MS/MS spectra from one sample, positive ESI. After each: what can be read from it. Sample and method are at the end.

{"spectrum": "F1", "parent_mz": 325.1759, "charge": "1+", "mzs": [74.0970, 85.0288, 110.0605, 124.0758, 136.0758, 153.1022, 155.0703, 173.0959, 190.0858, 190.1222, 218.1179, 220.0977, 250.1433, 261.1228, 265.1181, 278.1386, 279.1328, 293.1134, 293.1494, 307.1283, 307.1680, 325.1780], "intensities": [7, 20, 10, 14, 74, 30, 15, 11, 9, 10, 26, 8, 12, 8, 9, 29, 10, 16, 7, 20, 9, 100], "label": ["C4H12N+", "C4H5O2+", "C6H8NO+", "C7H10NO+", "C8H10NO+ (C8H15NO4 lost)", "C8H13N2O+ (C8H12O4 lost)", "C8H11O3+ (C8H14N2O2 lost)", "C12H13O+ (C4H12N2O4 lost)", "C11H12NO2+ (C5H13NO3 lost)", "C12H16NO+ (C4H9NO4 lost)", "C13H16NO2+ (C3H9NO3 lost)", "C12H14NO3+ (C4H11NO2 lost)", "C14H20NO3+ (C2H5NO2 lost)", "C14H17N2O3+ (C2H8O2 lost)", "C13H17N2O4+ (C3H8O lost)", "C15H20NO4+ (CH5NO lost)", "", "", "C15H21N2O4+ (CH4O lost)", "", "", "C16H25N2O5+ (precursor)"]}
Assignment: Ion formula C16H25N2O5+; adduct and structure open. RT 1.9 min.

{"spectrum": "F2", "parent_mz": 293.1497, "charge": "1+", "mzs": [70.0658, 85.0287, 87.0444, 130.0862, 136.0757, 140.0817, 173.0963, 215.1190, 219.1132, 231.1503, 233.0924, 233.1280, 243.1126, 247.1069, 247.1428, 249.1600, 261.0870, 261.1244, 265.0809, 275.1028, 275.1387, 293.1501], "intensities": [5, 5, 5, 4, 4, 3, 4, 4, 3, 9, 5, 6, 13, 4, 6, 4, 5, 12, 4, 8, 14, 100], "label": ["C4H8N+", "C4H5O2+", "C4H7O2+", "C6H12NO2+ (C9H9NO2 lost)", "C8H10NO+ (C7H11NO3 lost)", "", "C12H13O+ (C3H8N2O3 lost)", "C13H15N2O+ (C2H6O3 lost)", "C12H15N2O2+ (C3H6O2 lost)", "C14H19N2O+ (CH2O3 lost)", "C12H13N2O3+ (C3H8O lost)", "C13H17N2O2+ (C2H4O2 lost)", "C14H15N2O2+ (CH6O2 lost)", "", "", "C14H21N2O2+ (CO2 lost)", "", "C14H17N2O3+ (CH4O lost)", "", "", "C15H19N2O3+ (H2O lost)", "C15H21N2O4+ (precursor)"]}
Assignment: Ion formula C15H21N2O4+; adduct and structure open. RT 1.9 min.
Ranked candidates for C15H20N2O4 [M+H]+: COC(O)C1(C)C(C#N)=C(N)OC2=C1C(=O)CC(C)(C)C2 30%; other 70%

{"spectrum": "F3", "parent_mz": 202.1076, "charge": "1+", "mzs": [55.0550, 60.0451, 72.0448, 75.0447, 83.0497, 84.0449, 85.0654, 86.0605, 87.0443, 89.0602, 99.0446, 101.0601, 110.0604, 111.0445, 114.0552, 115.0757, 128.0708, 140.0708, 143.0704, 152.0707, 170.0811, 202.1073], "intensities": [42, 34, 32, 46, 44, 78, 100, 38, 23, 20, 20, 20, 60, 53, 35, 83, 79, 63, 38, 20, 42, 94], "label": ["C4H7+ (C5H9NO4 lost)", "C2H6NO+ (C7H10O3 lost)", "C3H6NO+ (C6H10O3 lost)", "C3H7O2+ (C6H9NO2 lost)", "C5H7O+ (C4H9NO3 lost)", "C4H6NO+ (C5H10O3 lost)", "C5H9O+ (C4H7NO3 lost)", "C4H8NO+ (C5H8O3 lost)", "C4H7O2+ (C5H9NO2 lost)", "C4H9O2+ (C5H7NO2 lost)", "C5H7O2+ (C4H9NO2 lost)", "C5H9O2+ (C4H7NO2 lost)", "C6H8NO+ (C3H8O3 lost)", "C6H7O2+ (C3H9NO2 lost)", "C5H8NO2+ (C4H8O2 lost)", "C6H11O2+ (C3H5NO2 lost)", "C6H10NO2+ (C3H6O2 lost)", "C7H10NO2+ (C2H6O2 lost)", "C7H11O3+ (C2H5NO lost)", "C8H10NO2+ (CH6O2 lost)", "C8H12NO3+ (CH4O lost)", "C9H16NO4+ (precursor)"]}
Assignment: Ion formula C9H16NO4+; adduct and structure open. RT 1.9 min.

{"spectrum": "F4", "parent_mz": 168.0656, "charge": "1+", "mzs": [80.9456, 96.0447, 98.0605, 116.9664, 126.0549, 136.0394, 138.0549, 139.9823, 144.9614, 154.0499, 154.9693, 168.0656], "intensities": [4, 4, 2, 15, 4, 25, 4, 16, 5, 100, 3, 8], "label": ["", "", "", "", "C6H8NO2+ (C2H2O lost)", "C7H6NO2+ (CH4O lost)", "C7H8NO2+ (CH2O lost)", "", "", "C7H8NO3+ (CH2 lost)", "", "C8H10NO3+ (precursor)"]}
Assignment: Ion C8H10NO3+, likely [M+H]+ of C8H9NO3; structure open. RT 1.9 min.

{"spectrum": "F5", "parent_mz": 188.0919, "charge": "1+", "mzs": [60.0450, 69.0342, 82.0657, 83.0498, 84.0449, 85.0291, 86.0606, 86.0969, 100.0760, 110.0605, 111.0445, 126.0549, 128.0707, 129.0550, 143.1180, 149.0447, 167.0554, 170.0611, 170.0808, 170.0966, 171.0553, 188.0909], "intensities": [27, 18, 13, 29, 74, 19, 14, 35, 16, 26, 41, 21, 100, 15, 40, 23, 80, 26, 25, 22, 15, 26], "label": ["C2H6NO+ (C6H8O3 lost)", "C4H5O+ (C4H9NO3 lost)", "C5H8N+ (C3H6O4 lost)", "C5H7O+ (C3H7NO3 lost)", "C4H6NO+ (C4H8O3 lost)", "C4H5O2+ (C4H9NO2 lost)", "C4H8NO+ (C4H6O3 lost)", "C5H12N+ (C3H2O4 lost)", "C5H10NO+ (C3H4O3 lost)", "C6H8NO+ (C2H6O3 lost)", "C6H7O2+ (C2H7NO2 lost)", "C6H8NO2+ (C2H6O2 lost)", "C6H10NO2+ (C2H4O2 lost)", "C6H9O3+ (C2H5NO lost)", "", "", "", "", "C8H12NO3+ (H2O lost)", "", "", "C8H14NO4+ (precursor)"]}
Assignment: Ion formula C8H14NO4+; adduct and structure open. RT 1.9 min.
Ranked candidates for C8H15NO5 [M+H-H2O]+: 2-(Acetylamino)-2,6-Dideoxy-Alpha-Galactopyranose, CC(=O)NC1C(O)OC(C)C(O)C1O 30%; 3-acetamido-3,6-dideoxy-glucose, CC(=O)NC1C(O)C(C)OC(O)C1O 17%; other 53%

{"spectrum": "F6", "parent_mz": 310.1649, "charge": "1+", "mzs": [72.0816, 74.0972, 80.0502, 88.0398, 105.0705, 132.0808, 149.0962, 160.0755, 165.0909, 176.1077, 190.1227, 191.1071, 192.1021, 208.1329, 218.1186, 219.0404, 232.1341, 236.1287, 250.1438, 252.1233, 268.1556, 310.1654], "intensities": [4, 5, 6, 62, 4, 9, 13, 10, 13, 5, 8, 6, 22, 10, 4, 4, 4, 4, 26, 14, 6, 100], "label": ["C4H10N+", "C4H12N+", "C5H6N+", "C3H6NO2+", "C8H9+", "C9H10N+ (C7H14O5 lost)", "C10H13O+ (C6H11NO4 lost)", "C10H10NO+ (C6H14O4 lost)", "C10H13O2+ (C6H11NO3 lost)", "C11H14NO+ (C5H10O4 lost)", "C12H16NO+ (C4H8O4 lost)", "C12H15O2+ (C4H9NO3 lost)", "C11H14NO2+ (C5H10O3 lost)", "C12H18NO2+ (C4H6O3 lost)", "C13H16NO2+ (C3H8O3 lost)", "", "C14H18NO2+ (C2H6O3 lost)", "C13H18NO3+ (C3H6O2 lost)", "C14H20NO3+ (C2H4O2 lost)", "C13H18NO4+ (C3H6O lost)", "C14H22NO4+ (C2H2O lost)", "C16H24NO5+ (precursor)"]}
Assignment: Ion formula C16H24NO5+; adduct and structure open. RT 1.9 min.

{"spectrum": "F7", "parent_mz": 263.1392, "charge": "1+", "mzs": [83.0497, 87.0445, 119.0859, 120.0811, 121.0648, 139.0391, 148.0744, 163.0867, 164.0941, 189.1032, 202.1106, 203.0816, 203.1186, 217.0978, 217.1355, 220.0988, 231.0754, 231.1130, 235.1073, 245.0923, 245.1281, 263.1390], "intensities": [1, 1, 1, 1, 1, 1, 1, 1, 1, 2, 2, 2, 6, 1, 3, 2, 2, 20, 1, 3, 16, 100], "label": ["C5H7O+ (C9H12N2O2 lost)", "C4H7O2+ (C10H12N2O lost)", "C9H11+ (C5H8N2O3 lost)", "C8H10N+ (C6H9NO3 lost)", "C8H9O+ (C6H10N2O2 lost)", "C7H7O3+ (C7H12N2 lost)", "", "C9H11N2O+ (C5H8O2 lost)", "", "C11H13N2O+ (C3H6O2 lost)", "", "C11H11N2O2+ (C3H8O lost)", "C12H15N2O+ (C2H4O2 lost)", "C12H13N2O2+ (C2H6O lost)", "", "", "", "C13H15N2O2+ (CH4O lost)", "C12H15N2O3+ (C2H4 lost)", "", "C14H17N2O2+ (H2O lost)", "C14H19N2O3+ (precursor)"]}
Assignment: Ion formula C14H19N2O3+; adduct and structure open. RT 1.9 min.

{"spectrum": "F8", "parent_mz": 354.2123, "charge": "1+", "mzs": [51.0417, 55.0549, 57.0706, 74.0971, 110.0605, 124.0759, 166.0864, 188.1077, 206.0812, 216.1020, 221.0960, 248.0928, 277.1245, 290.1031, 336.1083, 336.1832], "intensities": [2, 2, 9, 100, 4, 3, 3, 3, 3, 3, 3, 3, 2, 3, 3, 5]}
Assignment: No confident match or formula. RT 1.9 min.

{"spectrum": "F9", "parent_mz": 286.1649, "charge": "1+", "mzs": [59.0498, 69.0706, 70.0656, 84.0809, 86.0605, 98.0606, 101.0604, 102.0554, 110.0604, 130.0863, 148.0759, 152.0714, 154.0501, 166.0502, 194.0446, 194.0822, 212.1266, 218.1014, 230.1017, 254.1026, 254.1387, 268.1544], "intensities": [6, 13, 9, 6, 12, 36, 40, 7, 9, 100, 6, 9, 53, 10, 8, 7, 6, 12, 9, 6, 8, 11], "label": ["C3H7O+", "C5H9+", "C4H8N+", "C5H10N+", "C4H8NO+", "C5H8NO+ (C9H16O4 lost)", "C5H9O2+ (C9H15NO3 lost)", "C4H8NO2+ (C10H16O3 lost)", "C6H8NO+ (C8H16O4 lost)", "C6H12NO2+ (C8H12O3 lost)", "C9H10NO+ (C5H14O4 lost)", "C8H10NO2+ (C6H14O3 lost)", "C7H8NO3+ (C7H16O2 lost)", "", "", "", "", "", "C10H16NO5+ (C4H8 lost)", "", "C13H20NO4+ (CH4O lost)", "C14H22NO4+ (H2O lost)"]}
Assignment: Ion formula C14H24NO5+; adduct and structure open. RT 2.0 min.

{"spectrum": "F10", "parent_mz": 275.1391, "charge": "1+", "mzs": [72.0814, 82.0658, 84.0447, 86.0970, 98.0604, 102.0553, 116.0708, 132.1022, 144.0653, 160.0869, 162.0761, 198.1126, 214.1441, 215.0830, 215.1190, 229.1328, 242.1056, 243.0783, 243.1127, 257.0971, 257.1286, 275.1393], "intensities": [26, 4, 17, 54, 5, 20, 6, 17, 6, 5, 20, 5, 6, 4, 26, 7, 3, 6, 39, 3, 50, 100], "label": ["C4H10N+", "C5H8N+ (C10H11NO3 lost)", "C4H6NO+ (C11H13NO2 lost)", "C5H12N+ (C10H7NO3 lost)", "C5H8NO+ (C10H11NO2 lost)", "C4H8NO2+ (C11H11NO lost)", "C5H10NO2+ (C10H9NO lost)", "C6H14NO2+ (C9H5NO lost)", "C6H10NO3+ (C9H9N lost)", "", "", "C10H16NO3+ (C5H3N lost)", "", "", "C13H15N2O+ (C2H4O2 lost)", "", "", "", "C14H15N2O2+ (CH4O lost)", "", "C15H17N2O2+ (H2O lost)", "C15H19N2O3+ (precursor)"]}
Assignment: Ion formula C15H19N2O3+; adduct and structure open. RT 2.0 min.

{"spectrum": "F11", "parent_mz": 267.1341, "charge": "1+", "mzs": [107.0858, 124.0759, 133.0650, 136.0759, 147.0807, 150.0912, 161.0958, 165.0897, 189.1033, 193.0980, 203.1176, 207.1132, 217.0975, 221.1295, 222.1127, 231.1134, 235.1082, 235.1447, 249.1239, 249.1546, 250.1075, 267.1346], "intensities": [4, 4, 3, 3, 4, 4, 4, 4, 5, 5, 10, 9, 7, 11, 6, 29, 15, 4, 54, 5, 5, 100], "label": ["C8H11+ (C5H8N2O4 lost)", "C7H10NO+ (C6H9NO3 lost)", "C9H9O+ (C4H10N2O3 lost)", "C8H10NO+ (C5H9NO3 lost)", "C10H11O+ (C3H8N2O3 lost)", "C9H12NO+ (C4H7NO3 lost)", "C11H13O+ (C2H6N2O3 lost)", "", "C11H13N2O+ (C2H6O3 lost)", "C10H13N2O2+ (C3H6O2 lost)", "C12H15N2O+ (CH2O2 + H2O lost)", "C11H15N2O2+ (C2H4O2 lost)", "C12H13N2O2+ (CH6O2 lost)", "C12H17N2O2+ (CH2O2 lost)", "C12H16NO3+ (CH3NO lost)", "C13H15N2O2+ (2 H2O lost)", "C12H15N2O3+ (CH4O lost)", "", "C13H17N2O3+ (H2O lost)", "", "C13H16NO4+ (NH3 lost)", "C13H19N2O4+ (precursor)"]}
Assignment: Ion formula C13H19N2O4+; adduct and structure open. RT 2.0 min.
Ranked candidates for C13H18N2O4 [M+H]+: jenamidine B, CC(=CC(C)O)C1=CC(=O)N2CCCC(=O)C2(O)N1 8%; 2-(4-aminobutanoylamino)-3-(4-hydroxyphenyl)propanoic acid, NCCCC(=O)NC(Cc1ccc(O)cc1)C(=O)O 6%; other 86%

{"spectrum": "F12", "parent_mz": 251.1027, "charge": "1+", "mzs": [59.0499, 119.0863, 135.0806, 140.0704, 149.0593, 162.0923, 163.0748, 177.1039, 191.0834, 191.1191, 201.0664, 204.0531, 205.0613, 206.1176, 209.0931, 215.0816, 219.0774, 219.1129, 233.0923, 233.1273, 234.1126, 251.1029], "intensities": [4, 4, 3, 3, 3, 3, 4, 4, 4, 6, 5, 9, 7, 3, 3, 47, 9, 17, 100, 9, 3, 70], "label": ["", "", "", "", "", "", "", "", "", "", "C11H9N2O2+ (CH6O2 lost)", "", "C10H9N2O3+ (C2H6O lost)", "", "", "C12H11N2O2+ (2 H2O lost)", "C11H11N2O3+ (CH4O lost)", "", "C12H13N2O3+ (H2O lost)", "", "", "C12H15N2O4+ (precursor)"]}
Assignment: Ion formula C12H15N2O4+; adduct and structure open. RT 2.0 min.

{"spectrum": "F13", "parent_mz": 263.1391, "charge": "1+", "mzs": [87.0444, 161.0710, 163.0862, 164.0943, 175.0748, 185.0716, 188.0940, 189.1047, 202.1095, 203.0838, 203.1183, 216.0897, 217.0969, 217.1339, 220.0905, 230.1047, 231.0748, 231.1131, 235.1093, 245.0928, 245.1285, 263.1389], "intensities": [1, 1, 2, 2, 1, 1, 1, 1, 1, 3, 6, 1, 1, 4, 1, 2, 1, 13, 2, 2, 20, 100], "label": ["C4H7O2+ (C10H12N2O lost)", "C9H9N2O+ (C5H10O2 lost)", "C9H11N2O+ (C5H8O2 lost)", "", "C11H11O2+ (C3H8N2O lost)", "C11H9N2O+ (C3H10O2 lost)", "", "", "", "", "C12H15N2O+ (C2H4O2 lost)", "", "C12H13N2O2+ (C2H6O lost)", "C13H17N2O+ (CH2O2 lost)", "", "", "", "C13H15N2O2+ (CH4O lost)", "", "", "C14H17N2O2+ (H2O lost)", "C14H19N2O3+ (precursor)"]}
Assignment: Ion formula C14H19N2O3+; adduct and structure open. RT 2.0 min.

{"spectrum": "F14", "parent_mz": 279.1341, "charge": "1+", "mzs": [145.1012, 147.0917, 174.0905, 176.1071, 188.1078, 202.0859, 202.1227, 203.1168, 204.1018, 205.0970, 218.1171, 219.1139, 220.0283, 229.0972, 233.1282, 234.1124, 247.1076, 247.1431, 261.0897, 261.1235, 262.1077, 279.1341], "intensities": [2, 65, 3, 3, 2, 3, 5, 2, 4, 3, 2, 7, 3, 4, 3, 3, 20, 7, 2, 18, 3, 100], "label": ["", "C9H11N2+ (C5H8O4 lost)", "", "C11H14NO+ (C3H5NO3 lost)", "", "C12H12NO2+ (C2H7NO2 lost)", "C13H16NO+ (CH3NO3 lost)", "", "C12H14NO2+ (C2H5NO2 lost)", "C11H13N2O2+ (C3H6O2 lost)", "", "C12H15N2O2+ (C2H4O2 lost)", "", "C13H13N2O2+ (CH6O2 lost)", "C13H17N2O2+ (CH2O2 lost)", "C13H16NO3+ (CH3NO lost)", "C13H15N2O3+ (CH4O lost)", "", "", "C14H17N2O3+ (H2O lost)", "C14H16NO4+ (NH3 lost)", "C14H19N2O4+ (precursor)"]}
Assignment: Ion formula C14H19N2O4+; adduct and structure open. RT 2.0 min.

{"spectrum": "F15", "parent_mz": 268.1909, "charge": "1+", "mzs": [74.0971, 149.0599, 150.1279, 162.0915, 168.1384, 176.0701, 176.1070, 180.1384, 190.0863, 194.1180, 204.0650, 204.1013, 208.0603, 208.0966, 208.1329, 217.9773, 236.0912, 236.1298, 250.1500, 250.1799, 250.2161, 268.1903], "intensities": [9, 3, 3, 3, 63, 6, 3, 3, 3, 4, 5, 3, 4, 4, 3, 5, 11, 3, 3, 12, 4, 100], "label": ["C4H12N+ (C11H14O3 lost)", "", "C10H16N+ (C5H10O3 lost)", "", "C10H18NO+ (C5H8O2 lost)", "", "", "C11H18NO+ (C4H8O2 lost)", "", "C11H16NO2+ (C4H10O lost)", "", "", "", "", "C12H18NO2+ (C3H8O lost)", "", "", "", "", "C15H24NO2+ (H2O lost)", "", "C15H26NO3+ (precursor)"]}
Assignment: Ion formula C15H26NO3+; adduct and structure open. RT 2.0 min.

{"spectrum": "F16", "parent_mz": 321.1447, "charge": "1+", "mzs": [74.0970, 201.1030, 217.0542, 217.0813, 219.1127, 227.1174, 229.0985, 243.1120, 245.1284, 247.1069, 257.0921, 259.1430, 261.1238, 271.1060, 275.1368, 277.1544, 289.1182, 289.1543, 303.0960, 303.1352, 303.1720, 321.1448], "intensities": [9, 4, 4, 10, 4, 5, 5, 8, 5, 5, 12, 5, 14, 12, 5, 4, 30, 4, 5, 30, 5, 100], "label": ["C4H12N+", "C12H13N2O+ (C4H8O4 lost)", "", "C8H13N2O5+ (C8H8 lost)", "C12H15N2O2+ (C4H6O3 lost)", "C14H15N2O+ (C2H6O4 lost)", "C13H13N2O2+ (C3H8O3 lost)", "", "C14H17N2O2+ (C2H4O3 lost)", "", "C14H13N2O3+ (C2H8O2 lost)", "", "C14H17N2O3+ (C2H4O2 lost)", "", "", "C15H21N2O3+ (CO2 lost)", "C15H17N2O4+ (CH4O lost)", "", "", "C16H19N2O4+ (H2O lost)", "", "C16H21N2O5+ (precursor)"]}
Assignment: Ion formula C16H21N2O5+; adduct and structure open. RT 2.0 min.
Ranked candidates for C16H22N2O6 [M+H-H2O]+: Pyriferine b, C=C1CCC(OC)C(=O)C1=C(O)C1(C)NC(=O)CCC(N)C(=O)O1 18%; other 82%

{"spectrum": "F17", "parent_mz": 293.1496, "charge": "1+", "mzs": [70.0657, 74.0971, 128.0708, 130.0863, 136.0755, 146.0809, 156.0655, 188.0926, 201.1024, 205.0981, 206.1049, 215.1176, 229.0985, 233.0912, 233.1277, 243.1116, 247.1087, 247.1442, 261.1233, 275.1056, 275.1390, 293.1504], "intensities": [6, 15, 3, 14, 8, 3, 3, 7, 4, 3, 3, 5, 3, 3, 5, 9, 4, 3, 40, 8, 19, 100], "label": ["C4H8N+", "C4H12N+", "C6H10NO2+ (C9H11NO2 lost)", "C6H12NO2+ (C9H9NO2 lost)", "C8H10NO+ (C7H11NO3 lost)", "C6H12NO3+ (C9H9NO lost)", "C7H10NO3+ (C8H11NO lost)", "C8H14NO4+ (C7H7N lost)", "C12H13N2O+ (C3H8O3 lost)", "C11H13N2O2+ (C4H8O2 lost)", "", "C13H15N2O+ (C2H6O3 lost)", "C13H13N2O2+ (C2H8O2 lost)", "", "", "", "C13H15N2O3+ (C2H6O lost)", "C14H19N2O2+ (CH2O2 lost)", "C14H17N2O3+ (CH4O lost)", "", "C15H19N2O3+ (H2O lost)", "C15H21N2O4+ (precursor)"]}
Assignment: Ion formula C15H21N2O4+; adduct and structure open. RT 2.1 min.

{"spectrum": "F18", "parent_mz": 309.1446, "charge": "1+", "mzs": [59.0499, 123.0794, 124.0759, 136.0757, 217.0987, 220.7572, 231.1140, 233.1286, 249.1226, 259.0715, 259.1069, 263.1389, 265.1196, 273.1223, 277.0814, 277.1182, 277.1529, 291.0976, 291.1336, 291.1714, 292.1192, 309.1445], "intensities": [5, 6, 6, 5, 4, 6, 12, 8, 11, 6, 9, 7, 5, 5, 6, 26, 5, 11, 24, 5, 4, 100], "label": ["C3H7O+", "", "C7H10NO+ (C8H11NO4 lost)", "C8H10NO+ (C7H11NO4 lost)", "", "", "C13H15N2O2+ (C2H6O3 lost)", "C13H17N2O2+ (C2H4O3 lost)", "", "", "", "C14H19N2O3+ (CH2O2 lost)", "C13H17N2O4+ (C2H4O lost)", "", "", "C14H17N2O4+ (CH4O lost)", "", "", "C15H19N2O4+ (H2O lost)", "", "C15H18NO5+ (NH3 lost)", "C15H21N2O5+ (precursor)"]}
Assignment: Ion formula C15H21N2O5+; adduct and structure open. RT 2.1 min.

{"spectrum": "F19", "parent_mz": 339.1552, "charge": "1+", "mzs": [74.0971, 124.0762, 136.0754, 177.0905, 179.0700, 201.1040, 218.0523, 229.0977, 231.1121, 247.1081, 261.1219, 263.1396, 275.1021, 279.1346, 289.1178, 293.1122, 307.0899, 307.1286, 321.1049, 321.1452, 321.1827, 339.1558], "intensities": [9, 10, 16, 8, 8, 8, 23, 14, 10, 24, 20, 7, 31, 13, 20, 8, 9, 73, 11, 31, 8, 100], "label": ["C4H12N+", "C7H10NO+", "C8H10NO+", "C11H13O2+ (C5H10N2O4 lost)", "C10H11O3+ (C6H12N2O3 lost)", "", "", "C13H13N2O2+ (C3H10O4 lost)", "", "C13H15N2O3+ (C3H8O3 lost)", "", "C14H19N2O3+ (C2H4O3 lost)", "", "C14H19N2O4+ (C2H4O2 lost)", "C15H17N2O4+ (CH6O2 lost)", "", "", "C15H19N2O5+ (CH4O lost)", "", "C16H21N2O5+ (H2O lost)", "", "C16H23N2O6+ (precursor)"]}
Assignment: Ion formula C16H23N2O6+; adduct and structure open. RT 2.1 min.

{"spectrum": "F20", "parent_mz": 251.1391, "charge": "1+", "mzs": [59.0500, 93.0702, 104.0710, 107.0858, 119.0860, 120.0810, 121.0758, 135.0805, 137.0598, 163.0750, 177.0896, 177.1034, 191.1210, 206.1181, 215.0810, 219.0772, 219.1139, 220.8571, 233.0931, 233.1271, 234.1136, 251.1387], "intensities": [8, 6, 6, 7, 7, 100, 5, 6, 5, 5, 6, 8, 15, 11, 8, 6, 22, 6, 20, 10, 5, 96], "label": ["C3H7O+ (C10H12N2O2 lost)", "C7H9+ (C6H10N2O3 lost)", "C4H10NO2+ (C9H9NO lost)", "C8H11+ (C5H8N2O3 lost)", "C9H11+ (C4H8N2O3 lost)", "C8H10N+ (C5H9NO3 lost)", "C7H9N2+ (C6H10O3 lost)", "C9H11O+ (C4H8N2O2 lost)", "C8H9O2+ (C5H10N2O lost)", "C10H11O2+ (C3H8N2O lost)", "", "C10H13N2O+ (C3H6O2 lost)", "", "C12H16NO2+ (CH3NO lost)", "", "", "C12H15N2O2+ (CH4O lost)", "", "", "", "C13H16NO3+ (NH3 lost)", "C13H19N2O3+ (precursor)"]}
Assignment: Ion C13H19N2O3+, likely [M+H]+ of C13H18N2O3; structure open. RT 2.1 min.
Ranked candidates for C13H18N2O3 [M+H]+: COC(=O)C(C)NC(=O)C(N)Cc1ccccc1 13%; other 87%

{"spectrum": "F21", "parent_mz": 234.1489, "charge": "1+", "mzs": [60.0449, 69.0342, 82.0660, 83.0500, 91.0546, 106.0497, 111.0443, 142.0861, 146.0599, 160.0752, 160.0978, 160.1116, 160.9791, 174.0917, 174.1279, 188.1074, 190.0855, 202.0861, 202.1232, 216.1023, 216.1395, 234.1491], "intensities": [2, 3, 2, 2, 19, 2, 4, 2, 2, 3, 1, 2, 1, 4, 3, 2, 1, 4, 2, 4, 2, 100], "label": ["C2H6NO+ (C12H14O lost)", "C4H5O+ (C10H15NO lost)", "C5H8N+ (C9H12O2 lost)", "C5H7O+ (C9H13NO lost)", "C7H7+ (C7H13NO2 lost)", "", "C6H7O2+ (C8H13N lost)", "C7H12NO2+ (C7H8 lost)", "C9H8NO+ (C5H12O lost)", "C10H10NO+ (C4H10O lost)", "", "C11H14N+ (C3H6O2 lost)", "", "C11H12NO+ (C3H8O lost)", "C12H16N+ (C2H4O2 lost)", "C12H14NO+ (C2H6O lost)", "", "", "C13H16NO+ (CH4O lost)", "", "C14H18NO+ (H2O lost)", "C14H20NO2+ (precursor)"]}
Assignment: Ion formula C14H20NO2+; adduct and structure open. RT 2.1 min.

{"spectrum": "F22", "parent_mz": 286.1650, "charge": "1+", "mzs": [69.0707, 74.0608, 74.0973, 84.0815, 86.0608, 98.0604, 100.0763, 101.0602, 130.0863, 135.0441, 152.0708, 154.0497, 154.1222, 163.0393, 169.0497, 194.0816, 195.0651, 208.1327, 212.1287, 218.1028, 230.1022, 268.1545], "intensities": [14, 6, 5, 5, 7, 39, 9, 42, 100, 19, 4, 53, 5, 5, 9, 5, 8, 6, 5, 9, 17, 6], "label": ["C5H9+", "C3H8NO+", "C4H12N+", "C5H10N+", "C4H8NO+", "C5H8NO+ (C9H16O4 lost)", "C5H10NO+ (C9H14O4 lost)", "C5H9O2+ (C9H15NO3 lost)", "C6H12NO2+ (C8H12O3 lost)", "C8H7O2+ (C6H17NO3 lost)", "C8H10NO2+ (C6H14O3 lost)", "C7H8NO3+ (C7H16O2 lost)", "C9H16NO+ (C5H8O4 lost)", "", "C8H9O4+ (C6H15NO lost)", "", "", "C12H18NO2+ (C2H6O3 lost)", "C11H18NO3+ (C3H6O2 lost)", "C9H16NO5+ (C5H8 lost)", "C10H16NO5+ (C4H8 lost)", "C14H22NO4+ (H2O lost)"]}
Assignment: Ion formula C14H24NO5+; adduct and structure open. RT 2.1 min.

{"spectrum": "F23", "parent_mz": 296.1858, "charge": "1+", "mzs": [74.0971, 84.0811, 125.0241, 137.0597, 164.0904, 199.9649, 204.1009, 208.1335, 218.1187, 222.1485, 236.1649, 246.1117, 250.1066, 260.1289, 264.0891, 264.1217, 278.1042, 278.1404, 278.1753, 278.2079, 278.8843, 296.1852], "intensities": [9, 5, 3, 2, 2, 2, 2, 2, 3, 13, 3, 3, 3, 3, 2, 3, 4, 5, 4, 2, 7, 100], "label": ["C4H12N+", "C5H10N+", "C6H5O3+ (C10H21NO lost)", "C8H9O2+ (C8H17NO2 lost)", "", "", "", "C12H18NO2+ (C4H8O2 lost)", "C13H16NO2+ (C3H10O2 lost)", "C13H20NO2+ (C3H6O2 lost)", "C14H22NO2+ (C2H4O2 lost)", "", "", "", "", "", "", "", "C16H24NO3+ (H2O lost)", "", "", "C16H26NO4+ (precursor)"]}
Assignment: Ion formula C16H26NO4+; adduct and structure open. RT 2.1 min.

{"spectrum": "F24", "parent_mz": 188.0919, "charge": "1+", "mzs": [60.0450, 68.0501, 69.0340, 82.0293, 83.0499, 84.0449, 86.0606, 96.0448, 98.0603, 111.0442, 114.0553, 126.0550, 128.0708, 129.0549, 142.0503, 146.0812, 149.0451, 156.0656, 167.0552, 170.0812, 173.9854, 188.0920], "intensities": [3, 4, 2, 6, 4, 8, 27, 22, 4, 5, 40, 2, 100, 4, 2, 71, 3, 28, 9, 3, 2, 9], "label": ["", "", "", "C4H4NO+ (C4H10O3 lost)", "C5H7O+ (C3H7NO3 lost)", "C4H6NO+ (C4H8O3 lost)", "C4H8NO+ (C4H6O3 lost)", "C5H6NO+ (C3H8O3 lost)", "", "C6H7O2+ (C2H7NO2 lost)", "C5H8NO2+ (C3H6O2 lost)", "", "C6H10NO2+ (C2H4O2 lost)", "", "", "C6H12NO3+ (C2H2O lost)", "", "C7H10NO3+ (CH4O lost)", "", "", "", "C8H14NO4+ (precursor)"]}
Assignment: Ion formula C8H14NO4+; adduct and structure open. Likely class: Organooxygen compounds. RT 2.2 min.

{"spectrum": "F25", "parent_mz": 321.1445, "charge": "1+", "mzs": [74.0971, 124.0762, 173.0963, 218.8666, 219.1114, 229.0973, 243.1129, 257.0927, 259.1436, 261.0873, 261.1233, 271.1072, 275.1011, 275.1370, 277.1551, 285.1198, 289.0815, 289.1177, 303.0971, 303.1351, 303.1732, 321.1443], "intensities": [4, 4, 3, 4, 3, 6, 4, 3, 4, 3, 8, 3, 3, 3, 3, 3, 3, 18, 5, 20, 3, 100], "label": ["C4H12N+", "C7H10NO+ (C9H11NO4 lost)", "C12H13O+ (C4H8N2O4 lost)", "", "", "C13H13N2O2+ (C3H8O3 lost)", "C14H15N2O2+ (C2H6O3 lost)", "C14H13N2O3+ (C2H8O2 lost)", "C15H19N2O2+ (CH2O3 lost)", "C13H13N2O4+ (C3H8O lost)", "C14H17N2O3+ (C2H4O2 lost)", "C15H15N2O3+ (CH6O2 lost)", "", "", "C15H21N2O3+ (CO2 lost)", "", "", "", "", "C16H19N2O4+ (H2O lost)", "", "C16H21N2O5+ (precursor)"]}
Assignment: Ion formula C16H21N2O5+; adduct and structure open. RT 2.2 min.

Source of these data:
Source given for the study: environmental samples
Mass spectrometer: Q Exactive HF
Preparation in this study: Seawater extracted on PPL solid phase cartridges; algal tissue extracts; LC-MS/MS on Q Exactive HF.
Extract: PPL solid phase extraction
Material: seawater dissolved organic matter
Setting: kelp forest site 1
Water position: Mid_water
Dataset: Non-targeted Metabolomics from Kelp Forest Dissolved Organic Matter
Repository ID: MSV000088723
